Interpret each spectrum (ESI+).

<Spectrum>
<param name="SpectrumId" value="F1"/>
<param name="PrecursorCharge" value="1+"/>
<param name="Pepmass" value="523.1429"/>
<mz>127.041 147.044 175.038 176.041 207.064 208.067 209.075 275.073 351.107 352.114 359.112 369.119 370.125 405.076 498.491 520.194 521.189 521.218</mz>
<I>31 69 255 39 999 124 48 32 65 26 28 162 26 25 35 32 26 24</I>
<annotation>"" "C9H7O2+" "C10H7O3+" "" "C11H11O4+" "" "" "" "C17H19O8+" "" "" "C17H21O9+" "" "" "" "" "" ""</annotation>
</Spectrum>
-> Ion C24H27O13+, likely [M+H]+ of C24H26O13; structure open. Class: Organooxygen compounds. RT 3.1 min.

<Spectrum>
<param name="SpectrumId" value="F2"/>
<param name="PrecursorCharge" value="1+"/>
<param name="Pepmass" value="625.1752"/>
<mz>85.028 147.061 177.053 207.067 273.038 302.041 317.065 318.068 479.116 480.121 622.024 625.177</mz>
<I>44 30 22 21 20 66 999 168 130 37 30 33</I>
<annotation>"" "" "C10H9O3+" "" "" "" "C16H13O7+" "" "C22H23O12+" "" "" "precursor"</annotation>
</Spectrum>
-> Putatively isorhamnetin-3-O-rutinoside (C28H32O16, [M+H]+): COc1cc(-c2oc3cc(O)cc(O)c3c(=O)c2OC2OC(COC3OC(C)C(O)C(O)C3O)C(O)C(O)C2O)ccc1O Could also be Isorhamnetin 3-O-neohesperidoside (COc1cc(-c2oc3cc(O)cc(O)c3c(=O)c2OC2OC(CO)C(O)C(O)C2OC2OC(C)C(O)C(O)C2O)ccc1O). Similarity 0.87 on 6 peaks. RT 2.7 min.

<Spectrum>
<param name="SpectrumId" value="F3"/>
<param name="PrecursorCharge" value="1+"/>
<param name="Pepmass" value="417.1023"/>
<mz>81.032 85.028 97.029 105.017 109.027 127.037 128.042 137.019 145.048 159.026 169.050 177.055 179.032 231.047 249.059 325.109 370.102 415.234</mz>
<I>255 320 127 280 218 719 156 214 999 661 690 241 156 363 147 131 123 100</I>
<annotation>"C5H5O+" "C4H5O2+" "C5H5O2+" "C3H5O4+" "" "" "" "" "C6H9O4+" "" "C8H9O4+" "C10H9O3+" "C9H7O4+" "" "C9H13O8+" "" "" ""</annotation>
</Spectrum>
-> Ion C17H21O12+, likely [M+H]+ of C17H20O12; structure open. RT 2.4 min.

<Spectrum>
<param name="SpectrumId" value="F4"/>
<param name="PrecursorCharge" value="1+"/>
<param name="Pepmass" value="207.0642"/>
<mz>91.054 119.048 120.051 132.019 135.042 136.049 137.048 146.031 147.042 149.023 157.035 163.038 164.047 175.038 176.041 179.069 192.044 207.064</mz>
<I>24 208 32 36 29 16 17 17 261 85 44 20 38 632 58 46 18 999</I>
<annotation>"" "C8H7O+" "" "" "" "" "" "" "C9H7O2+" "C8H5O3+" "" "" "" "C10H7O3+" "" "C10H11O3+" "" "precursor"</annotation>
</Spectrum>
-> The ion is C11H11O4+. Class: Cinnamic acids and derivatives. RT 2.8 min.

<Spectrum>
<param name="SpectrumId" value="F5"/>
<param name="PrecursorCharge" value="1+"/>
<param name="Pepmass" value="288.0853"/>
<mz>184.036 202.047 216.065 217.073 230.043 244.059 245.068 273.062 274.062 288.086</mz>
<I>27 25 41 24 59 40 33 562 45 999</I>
<annotation>"" "" "C12H10NO3+" "" "C12H8NO4+" "C13H10NO4+" "" "" "" "precursor"</annotation>
</Spectrum>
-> Ion C15H14NO5+, likely [M+H]+ of C15H13NO5; structure open. RT 4.2 min.

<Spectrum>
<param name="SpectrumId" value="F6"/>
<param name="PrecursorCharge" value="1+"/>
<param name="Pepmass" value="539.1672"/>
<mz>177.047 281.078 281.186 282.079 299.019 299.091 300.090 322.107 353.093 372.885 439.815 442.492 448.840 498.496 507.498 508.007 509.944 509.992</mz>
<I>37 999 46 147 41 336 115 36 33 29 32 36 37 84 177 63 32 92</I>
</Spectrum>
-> The ion is C30H28NaO8+. RT 6.1 min.

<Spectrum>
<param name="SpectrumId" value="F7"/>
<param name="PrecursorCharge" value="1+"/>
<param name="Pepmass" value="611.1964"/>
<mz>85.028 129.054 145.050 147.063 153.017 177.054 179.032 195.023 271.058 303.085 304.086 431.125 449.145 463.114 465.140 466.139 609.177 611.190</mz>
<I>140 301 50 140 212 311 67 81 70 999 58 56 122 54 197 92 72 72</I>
<annotation>"C4H5O2+" "C6H9O3+" "" "" "C7H5O4+" "C10H9O3+" "" "" "" "C16H15O6+" "" "" "C22H25O10+" "" "C22H25O11+" "" "" "precursor"</annotation>
</Spectrum>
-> [M+H]+ of C28H34O15. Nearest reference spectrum Hesperidin, COc1ccc(C2CC(=O)c3c(O)cc(OC4OC(COC5OC(C)C(O)C(O)C5O)C(O)C(O)C4O)cc3O2)cc1O; the fit is partial, so an isomer is as likely. The isomer 7-[(2-O-alpha-L-Rhamnopyranosyl-beta-D-glucopyranosyl)oxy]-4',5-dihydroxy-3'-methoxyflavanone (COc1cc(C2CC(=O)c3c(O)cc(OC4OC(CO)C(O)C(O)C4OC4OC(C)C(O)C(O)C4O)cc3O2)ccc1O) fits about as well. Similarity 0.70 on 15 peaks. RT 2.7 min.

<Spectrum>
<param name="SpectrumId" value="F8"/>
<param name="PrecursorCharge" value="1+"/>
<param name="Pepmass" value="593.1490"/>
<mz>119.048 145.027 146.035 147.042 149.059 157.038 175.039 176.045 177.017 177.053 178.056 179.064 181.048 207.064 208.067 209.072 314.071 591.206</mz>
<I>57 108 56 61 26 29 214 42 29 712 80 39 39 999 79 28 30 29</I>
<annotation>"C8H7O+" "" "" "" "" "" "C10H7O3+" "" "" "C10H9O3+" "" "" "" "C11H11O4+" "" "" "" ""</annotation>
</Spectrum>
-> The ion is C27H29O15+. RT 2.3 min.

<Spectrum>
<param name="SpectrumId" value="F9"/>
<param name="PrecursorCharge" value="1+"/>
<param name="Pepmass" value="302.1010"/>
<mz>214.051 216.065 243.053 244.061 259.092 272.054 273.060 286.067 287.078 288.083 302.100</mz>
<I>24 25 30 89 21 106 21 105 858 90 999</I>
<annotation>"" "" "" "C13H10NO4+" "" "C14H10NO5+" "" "" "" "" "precursor"</annotation>
</Spectrum>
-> Ion C16H16NO5+, likely [M+H]+ of C16H15NO5; structure open. RT 4.9 min.
Candidates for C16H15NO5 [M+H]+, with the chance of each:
Citpressine I, COc1cc(O)c2c(=O)c3ccc(O)c(OC)c3n(C)c2c1: 0.32
grandisine I, COc1cc(O)c2c(=O)c3ccc(OC)c(O)c3n(C)c2c1: 0.09
not listed: 0.59

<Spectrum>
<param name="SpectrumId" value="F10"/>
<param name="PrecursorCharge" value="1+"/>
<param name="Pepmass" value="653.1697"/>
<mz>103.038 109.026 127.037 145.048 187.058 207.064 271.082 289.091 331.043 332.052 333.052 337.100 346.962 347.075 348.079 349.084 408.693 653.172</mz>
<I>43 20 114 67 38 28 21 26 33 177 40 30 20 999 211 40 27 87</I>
<annotation>"" "" "" "" "" "" "" "" "C16H11O8+" "" "" "" "" "C17H15O8+" "" "" "" "precursor"</annotation>
</Spectrum>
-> Level 3: related to the [M+H]+ ion of Spinacetin 3-gentiobioside, COc1cc(-c2oc3cc(O)c(OC)c(O)c3c(=O)c2OC2OC(COC3OC(CO)C(O)C(O)C3O)C(O)C(O)C2O)ccc1O, with -H2O (-18.0106 Da). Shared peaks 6, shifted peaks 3. Ion formula C29H33O17+. The formula is firmer than the structure. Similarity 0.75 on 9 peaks. RT 3.0 min.

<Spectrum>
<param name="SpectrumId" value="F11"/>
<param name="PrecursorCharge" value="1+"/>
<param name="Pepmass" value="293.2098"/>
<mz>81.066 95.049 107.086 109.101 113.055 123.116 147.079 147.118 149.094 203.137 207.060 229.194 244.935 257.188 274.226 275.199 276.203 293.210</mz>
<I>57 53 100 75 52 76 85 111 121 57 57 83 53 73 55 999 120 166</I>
<annotation>"" "C6H7O+" "C8H11+" "C8H13+" "" "C9H15+" "C10H11O+" "" "" "" "" "C17H25+" "" "C18H25O+" "" "C18H27O2+" "" "precursor"</annotation>
</Spectrum>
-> The ion is C18H29O3+. RT 4.1 min.

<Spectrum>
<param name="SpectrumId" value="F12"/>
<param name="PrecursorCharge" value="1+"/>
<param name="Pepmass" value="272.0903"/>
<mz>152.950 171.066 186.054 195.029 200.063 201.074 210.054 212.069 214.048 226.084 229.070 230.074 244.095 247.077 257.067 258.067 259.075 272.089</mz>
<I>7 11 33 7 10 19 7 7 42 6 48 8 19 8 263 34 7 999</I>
<annotation>"" "" "C11H8NO2+" "" "" "" "" "" "C12H8NO3+" "" "" "" "C14H14NO3+" "" "" "" "" "precursor"</annotation>
</Spectrum>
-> Ion C15H14NO4+, likely [M+H]+ of C15H13NO4; structure open. RT 5.0 min.
Candidates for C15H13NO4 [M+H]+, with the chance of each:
6,8-dimethoxy-3-methyl-9H-carbazole-1,4-dione, COc1cc(OC)c2[nH]c3c(c2c1)C(=O)C(C)=CC3=O: 0.10
5,7-dimethoxy-3-methyl-9H-carbazole-1,4-dione, COc1cc(OC)c2c3c([nH]c2c1)C(=O)C=C(C)C3=O: 0.07
3,6-dimethoxy-2-methyl-9H-carbazole-1,4-dione, COC1=C(C)C(=O)c2[nH]c3ccc(OC)cc3c2C1=O: 0.04
8-hydroxy-3,7-dimethoxy-4-methylindeno[1,2-b]pyridin-5-one, COc1cc2c(cc1O)-c1ncc(OC)c(C)c1C2=O: 0.03
not listed: 0.76

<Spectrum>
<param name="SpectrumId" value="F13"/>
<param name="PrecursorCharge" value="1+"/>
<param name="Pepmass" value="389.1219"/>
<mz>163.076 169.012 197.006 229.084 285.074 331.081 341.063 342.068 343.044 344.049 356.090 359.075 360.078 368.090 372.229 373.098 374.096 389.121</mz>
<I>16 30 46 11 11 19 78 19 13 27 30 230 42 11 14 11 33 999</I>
<annotation>"C10H11O2+" "C7H5O5+" "C8H5O6+" "" "" "C17H15O7+" "C18H13O7+" "" "" "" "" "C18H15O8+" "" "" "" "" "" "precursor"</annotation>
</Spectrum>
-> Tentative: 5-Demethylnobiletin (C20H20O8, [M+H]+), Oc1c(OC)c(OC)c(OC)c2oc(-c3ccc(OC)c(OC)c3)cc(=O)c12, or a close isomer. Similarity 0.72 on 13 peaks. RT 6.0 min.

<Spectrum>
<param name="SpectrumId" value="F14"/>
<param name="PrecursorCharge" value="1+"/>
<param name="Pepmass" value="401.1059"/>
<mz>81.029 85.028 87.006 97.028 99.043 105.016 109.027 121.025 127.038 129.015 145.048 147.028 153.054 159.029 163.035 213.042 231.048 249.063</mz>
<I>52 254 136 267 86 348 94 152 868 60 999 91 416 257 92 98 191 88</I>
<annotation>"" "C4H5O2+" "C3H3O3+" "C5H5O2+" "C5H7O2+" "" "" "" "C6H7O3+" "" "C6H9O4+" "C5H7O5+" "C8H9O3+" "C6H7O5+" "" "" "C9H11O7+" ""</annotation>
</Spectrum>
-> Ion C17H21O11+, likely [M+H]+ of C17H20O11; structure open. Class: Organooxygen compounds. RT 2.5 min.
Candidates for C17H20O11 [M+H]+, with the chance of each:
COC(=O)c1ccccc1OC1OC(COC(=O)CC(=O)O)C(O)C(O)C1O (in silico): 0.18
not listed: 0.82

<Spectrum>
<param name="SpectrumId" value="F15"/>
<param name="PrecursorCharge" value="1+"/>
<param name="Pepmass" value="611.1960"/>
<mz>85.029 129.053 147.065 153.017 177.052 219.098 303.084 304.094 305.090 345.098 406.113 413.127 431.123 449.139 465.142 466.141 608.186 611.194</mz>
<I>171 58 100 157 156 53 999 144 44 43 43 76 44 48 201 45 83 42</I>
<annotation>"C4H5O2+" "" "C6H11O4+" "C7H5O4+" "" "" "C16H15O6+" "" "" "C18H17O7+" "" "C15H25O13+" "" "" "C22H25O11+" "" "" "precursor"</annotation>
</Spectrum>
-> Tentative: Hesperidin (C28H34O15, [M+H]+), COc1ccc(C2CC(=O)c3c(O)cc(OC4OC(COC5OC(C)C(O)C(O)C5O)C(O)C(O)C4O)cc3O2)cc1O, or a close isomer. Alternative with the same formula: 7-[(2-O-alpha-L-Rhamnopyranosyl-beta-D-glucopyranosyl)oxy]-4',5-dihydroxy-3'-methoxyflavanone (COc1cc(C2CC(=O)c3c(O)cc(OC4OC(CO)C(O)C(O)C4OC4OC(C)C(O)C(O)C4O)cc3O2)ccc1O). Compound class: Phenylpropanoids and polyketides / Flavonoids. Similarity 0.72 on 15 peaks. RT 2.2 min.

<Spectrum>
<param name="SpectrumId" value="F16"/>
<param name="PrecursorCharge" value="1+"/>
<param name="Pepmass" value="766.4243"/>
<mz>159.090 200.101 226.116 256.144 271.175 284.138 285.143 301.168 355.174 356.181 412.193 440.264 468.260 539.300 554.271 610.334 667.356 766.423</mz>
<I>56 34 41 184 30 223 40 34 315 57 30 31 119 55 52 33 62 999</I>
<annotation>"" "" "" "C15H18N3O+" "C12H23N4O3+" "" "" "C21H21N2+" "" "" "" "" "" "" "" "" "C33H47N8O7+" "precursor"</annotation>
</Spectrum>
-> Ion C38H56N9O8+, likely [M+H]+ of C38H55N9O8; structure open. Class: Carboxylic acids and derivatives. RT 4.2 min.

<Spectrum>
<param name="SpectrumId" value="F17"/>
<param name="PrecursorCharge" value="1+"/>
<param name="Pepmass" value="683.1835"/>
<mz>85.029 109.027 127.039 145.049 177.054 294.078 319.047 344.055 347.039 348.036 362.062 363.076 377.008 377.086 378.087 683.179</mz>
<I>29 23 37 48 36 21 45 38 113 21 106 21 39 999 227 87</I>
<annotation>"" "" "" "C6H9O4+" "" "" "C15H11O8+" "" "C16H11O9+" "" "" "" "" "C18H17O9+" "" "precursor"</annotation>
</Spectrum>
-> Ion C30H35O18+, likely [M+H]+ of C30H34O18; structure open. RT 3.0 min.

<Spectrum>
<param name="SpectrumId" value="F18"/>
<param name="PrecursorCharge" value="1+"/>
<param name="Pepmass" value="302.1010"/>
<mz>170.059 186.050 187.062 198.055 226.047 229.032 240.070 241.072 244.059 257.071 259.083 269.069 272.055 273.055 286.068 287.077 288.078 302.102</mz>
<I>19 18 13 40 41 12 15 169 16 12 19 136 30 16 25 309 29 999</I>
<annotation>"C11H8NO+" "" "" "C12H8NO2+" "" "" "" "" "C13H10NO4+" "" "" "" "C14H10NO5+" "" "C15H12NO5+" "" "" "precursor"</annotation>
</Spectrum>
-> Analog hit: 2-hydroxy-1,3-dimethoxy-10-methylacridin-9-one | COc1cc2c(c(OC)c1O)c(=O)c1ccccc1n2C | [M+H]+ | delta +15.9949 | +O. (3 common, 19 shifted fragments) Formula C16H15NO5, [M+H]+. Likely change: an extra oxygen (hydroxylated or oxidized form). The formula is firmer than the structure. RT 4.4 min.

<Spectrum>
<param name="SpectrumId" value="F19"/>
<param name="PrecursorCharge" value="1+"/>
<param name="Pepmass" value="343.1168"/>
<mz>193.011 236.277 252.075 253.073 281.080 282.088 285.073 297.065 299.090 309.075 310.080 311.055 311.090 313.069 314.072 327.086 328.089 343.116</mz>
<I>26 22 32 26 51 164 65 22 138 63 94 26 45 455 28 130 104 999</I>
<annotation>"" "" "" "" "C17H13O4+" "" "" "" "C17H15O5+" "C18H13O5+" "" "" "C18H15O5+" "C17H13O6+" "" "C18H15O6+" "" "precursor"</annotation>
</Spectrum>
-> C19H18O6, [M+H]+: Scutellarein tetramethyl ether or an isomer (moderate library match). c12cc(OC)c(OC)c(OC)c1c(=O)cc(-c1ccc(OC)cc1)o2 Could also be zapotin (COc1cccc(OC)c1-c1cc(=O)c2c(OC)c(OC)ccc2o1). Class: Phenylpropanoids and polyketides / Flavonoids. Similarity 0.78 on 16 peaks. RT 5.3 min.

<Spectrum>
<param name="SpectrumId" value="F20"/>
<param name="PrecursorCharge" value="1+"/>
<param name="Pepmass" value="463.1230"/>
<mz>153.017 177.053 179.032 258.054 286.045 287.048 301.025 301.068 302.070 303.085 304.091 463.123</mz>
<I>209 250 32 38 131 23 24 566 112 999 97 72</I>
<annotation>"" "C10H9O3+" "" "" "" "" "" "C16H13O6+" "" "C16H15O6+" "" "precursor"</annotation>
</Spectrum>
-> The ion is C22H23O11+. RT 2.9 min.

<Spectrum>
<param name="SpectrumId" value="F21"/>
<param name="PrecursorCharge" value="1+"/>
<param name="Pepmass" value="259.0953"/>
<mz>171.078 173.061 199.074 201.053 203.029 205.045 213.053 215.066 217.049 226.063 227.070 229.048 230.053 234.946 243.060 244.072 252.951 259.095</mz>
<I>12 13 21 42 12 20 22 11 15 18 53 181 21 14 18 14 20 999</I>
<annotation>"" "C11H9O2+" "C13H11O2+" "C12H9O3+" "" "" "C13H9O3+" "" "C12H9O4+" "" "C14H11O3+" "C13H9O4+" "" "" "" "" "" "precursor"</annotation>
</Spectrum>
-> The ion is C15H15O4+. RT 5.7 min.

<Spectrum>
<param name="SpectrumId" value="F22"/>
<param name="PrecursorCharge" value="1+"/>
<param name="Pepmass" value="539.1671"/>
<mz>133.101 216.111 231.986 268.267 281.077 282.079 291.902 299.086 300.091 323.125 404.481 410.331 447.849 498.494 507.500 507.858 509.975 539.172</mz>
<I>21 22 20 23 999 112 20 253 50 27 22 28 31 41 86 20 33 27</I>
<annotation>"" "" "" "" "C15H14NaO4+" "" "" "C15H16NaO5+" "" "" "" "" "" "" "" "" "" "precursor"</annotation>
</Spectrum>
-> The ion is C30H28NaO8+. RT 5.8 min.

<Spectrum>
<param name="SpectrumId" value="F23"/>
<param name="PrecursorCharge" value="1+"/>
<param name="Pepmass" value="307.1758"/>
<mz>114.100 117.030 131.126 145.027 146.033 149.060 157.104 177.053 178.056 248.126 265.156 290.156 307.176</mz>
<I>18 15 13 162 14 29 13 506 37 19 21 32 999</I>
<annotation>"" "C3H5N2O3+" "" "" "" "C9H9O2+" "" "C10H9O3+" "" "" "" "" "precursor"</annotation>
</Spectrum>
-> Tentative: Feruloyl agmatine (C15H22N4O3, [M+H]+), COc1cc(C=CC(=O)NCCCCN=C(N)N)ccc1O, or a close isomer. Class: Cinnamic acids and derivatives. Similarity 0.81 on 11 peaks. RT 1.8 min.

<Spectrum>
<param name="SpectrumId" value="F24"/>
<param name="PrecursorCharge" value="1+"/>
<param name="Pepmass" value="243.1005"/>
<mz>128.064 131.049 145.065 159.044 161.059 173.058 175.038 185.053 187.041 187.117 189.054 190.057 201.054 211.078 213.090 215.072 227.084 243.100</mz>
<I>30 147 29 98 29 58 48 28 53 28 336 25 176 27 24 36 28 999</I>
<annotation>"" "C9H7O+" "C10H9O+" "C10H7O2+" "C10H9O2+" "" "C10H7O3+" "" "" "" "C11H9O3+" "" "C12H9O3+" "" "C14H13O2+" "C13H11O3+" "" "precursor"</annotation>
</Spectrum>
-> The ion is C15H15O3+. Class: Coumarins and derivatives. RT 6.1 min.

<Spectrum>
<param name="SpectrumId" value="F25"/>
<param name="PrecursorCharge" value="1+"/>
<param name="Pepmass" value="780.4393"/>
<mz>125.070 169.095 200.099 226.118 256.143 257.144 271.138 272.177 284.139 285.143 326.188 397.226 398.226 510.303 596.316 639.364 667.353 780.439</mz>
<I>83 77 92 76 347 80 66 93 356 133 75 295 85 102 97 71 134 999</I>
<annotation>"C6H9N2O+" "" "" "" "C15H18N3O+" "" "" "" "" "" "" "" "" "" "" "" "" "precursor"</annotation>
</Spectrum>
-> Ion C39H58N9O8+, likely [M+H]+ of C39H57N9O8; structure open. Class: Carboxylic acids and derivatives. RT 4.7 min.

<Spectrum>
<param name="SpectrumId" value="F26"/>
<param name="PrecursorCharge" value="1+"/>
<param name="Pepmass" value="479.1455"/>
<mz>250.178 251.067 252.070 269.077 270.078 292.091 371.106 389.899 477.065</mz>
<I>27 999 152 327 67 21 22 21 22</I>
<annotation>"" "C14H12NaO3+" "" "C14H14NaO4+" "" "" "" "" ""</annotation>
</Spectrum>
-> The ion is C28H24NaO6+. Class: Coumarins and derivatives. RT 5.4 min.

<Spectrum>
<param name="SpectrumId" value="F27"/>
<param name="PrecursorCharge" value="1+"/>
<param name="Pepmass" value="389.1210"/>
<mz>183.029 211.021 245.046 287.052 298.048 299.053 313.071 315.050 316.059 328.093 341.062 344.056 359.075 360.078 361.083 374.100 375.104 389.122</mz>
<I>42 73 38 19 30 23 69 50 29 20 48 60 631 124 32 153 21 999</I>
<annotation>"C8H7O5+" "" "C13H9O5+" "" "" "" "C17H13O6+" "C16H11O7+" "" "" "" "" "C18H15O8+" "" "" "" "" "precursor"</annotation>
</Spectrum>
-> Ion C20H21O8+, likely [M+H]+ of C20H20O8; structure open. Class: Flavonoids. RT 4.5 min.

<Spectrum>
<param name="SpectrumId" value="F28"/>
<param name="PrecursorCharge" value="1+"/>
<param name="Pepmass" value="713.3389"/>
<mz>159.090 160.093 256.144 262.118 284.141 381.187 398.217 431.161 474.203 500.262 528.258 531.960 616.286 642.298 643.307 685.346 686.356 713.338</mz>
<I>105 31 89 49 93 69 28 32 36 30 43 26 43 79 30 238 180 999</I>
<annotation>"C10H11N2+" "" "C15H18N3O+" "C13H16N3O3+" "" "" "" "" "" "" "" "" "C32H38N7O6+" "C34H40N7O6+" "" "C36H45N8O6+" "" "precursor"</annotation>
</Spectrum>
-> Ion C37H45N8O7+, likely [M+H]+ of C37H44N8O7; structure open. RT 4.0 min.
Candidates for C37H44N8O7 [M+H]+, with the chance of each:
CC1NC(=O)CNC(=O)CNC(=O)C(Cc2ccccc2)NC(=O)C(Cc2c[nH]c3ccccc23)NC(=O)C2CCCN2C(=O)C2CCCN2C1=O (in silico): 0.21
not listed: 0.79

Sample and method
Source: Citrus sinensis
Instrument: maXis 4G
Preparation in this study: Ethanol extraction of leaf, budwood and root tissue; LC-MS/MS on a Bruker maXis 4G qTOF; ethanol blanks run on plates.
Strain: Temple scion
Disease rating: 3.5
Setting: orchard grove
Genotype: rootstock Cleopatra Mandarin
Material: Budwood
Extract: ethanol
Project: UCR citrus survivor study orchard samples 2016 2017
